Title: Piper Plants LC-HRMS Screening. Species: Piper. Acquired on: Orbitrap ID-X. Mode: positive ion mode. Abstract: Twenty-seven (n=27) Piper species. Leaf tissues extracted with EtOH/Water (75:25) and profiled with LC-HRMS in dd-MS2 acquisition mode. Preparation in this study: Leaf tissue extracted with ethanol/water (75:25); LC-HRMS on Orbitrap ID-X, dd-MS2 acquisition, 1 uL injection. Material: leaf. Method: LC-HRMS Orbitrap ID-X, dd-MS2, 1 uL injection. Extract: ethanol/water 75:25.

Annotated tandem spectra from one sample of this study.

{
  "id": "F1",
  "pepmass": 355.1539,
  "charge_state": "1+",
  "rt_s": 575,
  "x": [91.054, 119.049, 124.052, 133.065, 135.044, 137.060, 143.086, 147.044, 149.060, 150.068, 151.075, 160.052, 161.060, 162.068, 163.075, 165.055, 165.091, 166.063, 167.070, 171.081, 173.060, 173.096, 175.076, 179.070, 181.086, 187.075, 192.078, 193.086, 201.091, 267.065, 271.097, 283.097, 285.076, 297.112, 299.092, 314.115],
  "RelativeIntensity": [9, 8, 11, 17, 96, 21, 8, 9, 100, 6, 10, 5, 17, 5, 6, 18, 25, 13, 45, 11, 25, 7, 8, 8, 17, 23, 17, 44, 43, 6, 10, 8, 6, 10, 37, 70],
  "annotation": ["C7H7+", "C8H7O+", "C7H8O2+•", "C9H9O+", "C8H7O2+", "C8H9O2+", "C11H11+", "C9H7O2+", "C9H9O2+", "", "C9H11O2+", "", "C10H9O2+", "", "C10H11O2+", "C9H9O3+", "C10H13O2+", "C9H10O3+•", "C9H11O3+", "C12H11O+", "C11H9O2+", "C12H13O+", "C11H11O2+", "C10H11O3+", "C10H13O3+", "C12H11O2+", "C11H12O3+•", "C11H13O3+", "C13H13O2+", "C16H11O4+", "C16H15O4+", "C17H15O4+", "C16H13O5+", "C18H17O4+", "C17H15O5+", "C18H18O5+•"]
}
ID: The ion is C21H23O5+.

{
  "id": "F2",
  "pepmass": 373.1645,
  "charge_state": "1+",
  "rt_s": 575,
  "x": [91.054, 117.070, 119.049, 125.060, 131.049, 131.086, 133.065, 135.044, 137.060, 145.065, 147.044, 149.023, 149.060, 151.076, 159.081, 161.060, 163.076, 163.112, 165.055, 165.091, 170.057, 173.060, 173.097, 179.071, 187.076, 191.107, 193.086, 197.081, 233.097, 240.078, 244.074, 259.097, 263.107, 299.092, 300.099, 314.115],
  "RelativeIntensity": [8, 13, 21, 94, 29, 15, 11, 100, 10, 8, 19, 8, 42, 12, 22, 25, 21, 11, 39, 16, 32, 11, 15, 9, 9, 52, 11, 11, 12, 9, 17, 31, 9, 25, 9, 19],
  "annotation": ["C7H7+", "C9H9+", "C8H7O+", "C7H9O2+", "C9H7O+", "C10H11+", "C9H9O+", "C8H7O2+", "C8H9O2+", "C10H9O+", "C9H7O2+", "C8H5O3+", "C9H9O2+", "C9H11O2+", "C11H11O+", "C10H9O2+", "C10H11O2+", "C11H15O+", "C9H9O3+", "C10H13O2+", "C8H10O4+•", "C11H9O2+", "C12H13O+", "", "C12H11O2+", "C12H15O2+", "C11H13O3+", "C10H13O4+", "", "", "C14H12O4+•", "C15H15O4+", "C18H15O2+", "", "", "C18H18O5+•"]
}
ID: The ion is C21H25O6+.

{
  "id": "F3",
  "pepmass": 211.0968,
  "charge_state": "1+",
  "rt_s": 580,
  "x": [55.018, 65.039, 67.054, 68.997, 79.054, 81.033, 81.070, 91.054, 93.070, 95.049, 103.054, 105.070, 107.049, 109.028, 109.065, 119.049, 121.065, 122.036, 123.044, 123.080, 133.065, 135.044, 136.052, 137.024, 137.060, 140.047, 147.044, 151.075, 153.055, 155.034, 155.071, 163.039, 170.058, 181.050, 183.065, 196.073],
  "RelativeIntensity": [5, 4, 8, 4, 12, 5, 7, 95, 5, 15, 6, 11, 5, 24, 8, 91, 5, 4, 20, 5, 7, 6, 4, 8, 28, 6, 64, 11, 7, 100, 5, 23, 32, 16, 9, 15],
  "annotation": ["C3H3O+", "C5H5+", "C5H7+", "C3HO2+", "C6H7+", "C5H5O+", "C6H9+", "C7H7+", "C7H9+", "C6H7O+", "C8H7+", "C8H9+", "C7H7O+", "C6H5O2+", "C7H9O+", "C8H7O+", "C8H9O+", "", "C7H7O2+", "C8H11O+", "C9H9O+", "C8H7O2+", "", "C7H5O3+", "C8H9O2+", "", "C9H7O2+", "C9H11O2+", "C8H9O3+", "C7H7O4+", "C8H11O3+", "C9H7O3+", "C8H10O4+•", "C9H9O4+", "C9H11O4+", "C10H12O4+•"]
}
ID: The ion is C11H15O4+.

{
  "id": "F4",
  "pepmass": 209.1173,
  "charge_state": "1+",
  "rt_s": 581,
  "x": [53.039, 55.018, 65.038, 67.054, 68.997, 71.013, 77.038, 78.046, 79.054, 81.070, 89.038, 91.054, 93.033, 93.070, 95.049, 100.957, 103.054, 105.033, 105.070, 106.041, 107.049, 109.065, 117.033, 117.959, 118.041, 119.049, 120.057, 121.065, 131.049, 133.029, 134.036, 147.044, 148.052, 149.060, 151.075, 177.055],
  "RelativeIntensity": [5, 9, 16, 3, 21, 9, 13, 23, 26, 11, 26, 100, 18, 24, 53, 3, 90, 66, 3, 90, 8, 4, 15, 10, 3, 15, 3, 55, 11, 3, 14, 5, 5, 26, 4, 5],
  "annotation": ["C4H5+", "C3H3O+", "C5H5+", "", "C3HO2+", "C3H3O2+", "C6H5+", "C6H6+•", "C6H7+", "C6H9+", "C7H5+", "C7H7+", "C6H5O+", "C7H9+", "C6H7O+", "", "C8H7+", "C7H5O+", "", "C7H6O+•", "C7H7O+", "C7H9O+", "", "", "", "C8H7O+", "", "C8H9O+", "C9H7O+", "", "C8H6O2+•", "C9H7O2+", "", "C9H9O2+", "C9H11O2+", ""]
}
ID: The ion is C12H17O3+.

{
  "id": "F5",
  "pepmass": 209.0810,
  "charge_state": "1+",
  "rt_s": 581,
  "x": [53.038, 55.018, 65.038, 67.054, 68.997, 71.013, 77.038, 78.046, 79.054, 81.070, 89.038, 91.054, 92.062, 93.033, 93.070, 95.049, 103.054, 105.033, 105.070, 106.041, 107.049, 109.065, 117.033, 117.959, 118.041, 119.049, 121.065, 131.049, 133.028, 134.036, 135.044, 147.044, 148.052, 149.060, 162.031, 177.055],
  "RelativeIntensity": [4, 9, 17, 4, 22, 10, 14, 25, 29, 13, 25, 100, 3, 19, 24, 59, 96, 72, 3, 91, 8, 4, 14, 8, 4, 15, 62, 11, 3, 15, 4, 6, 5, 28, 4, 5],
  "annotation": ["C4H5+", "C3H3O+", "C5H5+", "C5H7+", "C3HO2+", "C3H3O2+", "C6H5+", "C6H6+•", "C6H7+", "C6H9+", "C7H5+", "C7H7+", "", "C6H5O+", "C7H9+", "C6H7O+", "C8H7+", "C7H5O+", "", "C7H6O+•", "C7H7O+", "C7H9O+", "C8H5O+", "", "", "C8H7O+", "C8H9O+", "C9H7O+", "", "C8H6O2+•", "", "C9H7O2+", "", "C9H9O2+", "", "C10H9O3+"]
}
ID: The ion is C11H13O4+. May be an in-source fragment.

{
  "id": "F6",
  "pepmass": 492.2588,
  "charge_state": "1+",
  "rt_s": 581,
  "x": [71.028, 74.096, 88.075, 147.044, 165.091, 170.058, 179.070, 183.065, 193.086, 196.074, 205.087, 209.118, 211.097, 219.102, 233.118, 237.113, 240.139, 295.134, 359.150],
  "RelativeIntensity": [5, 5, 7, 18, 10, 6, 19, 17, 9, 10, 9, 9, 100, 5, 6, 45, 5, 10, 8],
  "annotation": ["", "", "", "C9H7O2+", "C10H13O2+", "", "C10H11O3+", "C9H11O4+", "C11H13O3+", "", "C12H13O3+", "C12H17O3+", "C11H15O4+", "C13H15O3+", "", "C13H17O4+", "C16H18NO+", "", ""]
}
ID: Likely formula C26H34O8 ([M+NH4]+, ion C26H38NO8+).

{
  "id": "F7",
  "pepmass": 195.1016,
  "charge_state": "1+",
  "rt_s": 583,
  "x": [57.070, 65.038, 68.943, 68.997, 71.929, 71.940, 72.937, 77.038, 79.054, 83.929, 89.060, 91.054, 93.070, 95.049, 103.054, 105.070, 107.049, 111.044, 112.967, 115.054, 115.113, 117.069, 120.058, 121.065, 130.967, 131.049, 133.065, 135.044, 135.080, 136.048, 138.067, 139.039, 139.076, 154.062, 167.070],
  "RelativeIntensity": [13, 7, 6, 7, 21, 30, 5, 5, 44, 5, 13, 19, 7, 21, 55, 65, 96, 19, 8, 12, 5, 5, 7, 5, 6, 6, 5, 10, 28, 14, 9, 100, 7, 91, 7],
  "annotation": ["C4H9+", "C5H5+", "", "C3HO2+", "", "", "", "C6H5+", "C6H7+", "", "", "C7H7+", "C7H9+", "C6H7O+", "C8H7+", "C8H9+", "C7H7O+", "C6H7O2+", "", "C9H7+", "", "C9H9+", "", "C8H9O+", "", "C9H7O+", "C9H9O+", "C8H7O2+", "C9H11O+", "", "", "C7H7O3+", "C8H11O2+", "C8H10O3+•", "C9H11O3+"]
}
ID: The ion is C11H15O3+.

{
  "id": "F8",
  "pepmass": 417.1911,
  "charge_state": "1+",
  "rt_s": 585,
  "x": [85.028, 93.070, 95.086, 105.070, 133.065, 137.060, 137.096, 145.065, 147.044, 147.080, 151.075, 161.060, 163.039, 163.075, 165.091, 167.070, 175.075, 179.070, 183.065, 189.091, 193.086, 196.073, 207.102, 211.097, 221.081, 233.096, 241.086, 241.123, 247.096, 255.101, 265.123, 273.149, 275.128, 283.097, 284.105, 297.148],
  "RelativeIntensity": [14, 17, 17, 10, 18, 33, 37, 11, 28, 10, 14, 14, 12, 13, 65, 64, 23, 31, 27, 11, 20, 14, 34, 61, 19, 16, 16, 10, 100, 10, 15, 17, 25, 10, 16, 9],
  "annotation": ["C4H5O2+", "C7H9+", "C7H11+", "C8H9+", "C9H9O+", "C8H9O2+", "C9H13O+", "C10H9O+", "C9H7O2+", "C10H11O+", "C9H11O2+", "C10H9O2+", "C9H7O3+", "C10H11O2+", "C10H13O2+", "C9H11O3+", "C11H11O2+", "C10H11O3+", "C9H11O4+", "C12H13O2+", "C11H13O3+", "C10H12O4+•", "C12H15O3+", "C11H15O4+", "C12H13O4+", "", "C15H13O3+", "C16H17O2+", "C14H15O4+", "C16H15O3+", "C18H17O2+", "C17H21O3+", "C16H19O4+", "C17H15O4+", "C17H16O4+•", "C19H21O3+"]
}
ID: Likely formula C23H28O7 ([M+H]+, ion C23H29O7+).
